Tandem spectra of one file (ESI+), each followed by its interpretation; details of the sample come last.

add_spectrum(SpectrumId=1, ParentMz=387.2489, PrecursorCharge="1+", productMz=[369.2382,337.2122,355.2227,387.2488], int=[1000,451,322,72], label=["C19H33N2O5+ (H2O lost)","C18H29N2O4+ (CH6O2 lost)","C18H31N2O5+ (CH4O lost)","C19H35N2O6+ (precursor)"])
ID: C19H35N2O6+; most likely C19H34N2O6 as [M+H]+. No structure assigned. Observed at 59.2 min.
Ranked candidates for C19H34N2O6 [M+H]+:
- 0.14 COC(=O)CCCCC(=O)NCCCCCCNC(=O)CCCCC(=O)O (in silico)
- 0.86 something else

add_spectrum(SpectrumId=2, ParentMz=467.3225, PrecursorCharge="1+", productMz=[449.3122,354.2386,337.2122,336.2279], int=[1000,176,144,55], label=["C24H41N4O4+ (H2O lost)","C18H32N3O4+","C18H29N2O4+","C18H30N3O3+"])
ID: The ion is C24H43N4O5+. Observed at 59.5 min.

add_spectrum(SpectrumId=3, ParentMz=435.3328, PrecursorCharge="1+", productMz=[336.2279,226.1913,435.3329,417.3223,209.1649,210.1488,335.2443,228.1594,337.2314,309.2537], int=[1000,496,483,370,312,215,82,62,57,42], label=["C18H30N3O3+ (C6H13N lost)","C12H24N3O+","C24H43N4O3+ (precursor)","C24H41N4O2+ (H2O lost)","C12H21N2O+","C12H20NO2+","C18H31N4O2+","C12H22NO3+","","C18H33N2O2+"])
ID: The ion is C24H43N4O3+. Another ion of the same compound would help confirm this. Observed at 59.6 min.

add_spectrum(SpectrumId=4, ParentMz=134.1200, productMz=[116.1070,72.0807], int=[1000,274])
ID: No annotation. Observed at 59.7 min.

add_spectrum(SpectrumId=5, ParentMz=387.2488, PrecursorCharge="1+", productMz=[369.2381,337.2121,355.2227], int=[1000,409,311], label=["C19H33N2O5+ (H2O lost)","C18H29N2O4+ (CH6O2 lost)","C18H31N2O5+ (CH4O lost)"])
ID: C19H35N2O6+; most likely C19H34N2O6 as [M+H]+. No structure assigned. Observed at 59.8 min.
Ranked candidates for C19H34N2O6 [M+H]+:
- 0.14 COC(=O)CCCCC(=O)NCCCCCCNC(=O)CCCCC(=O)O (in silico)
- 0.86 something else

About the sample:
Source given for the study: environmental samples
Instrument: LTQ Orbitrap Velos Pro
Study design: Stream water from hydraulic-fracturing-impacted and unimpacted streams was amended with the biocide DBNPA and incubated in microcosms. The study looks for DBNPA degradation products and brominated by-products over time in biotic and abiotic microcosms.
Health: hydraulic fracturing impacted
Time: day 7
Treatment: DBNPA biocide
Microcosm type: abiotic
Material: stream water
Setting: Laurel stream
Study: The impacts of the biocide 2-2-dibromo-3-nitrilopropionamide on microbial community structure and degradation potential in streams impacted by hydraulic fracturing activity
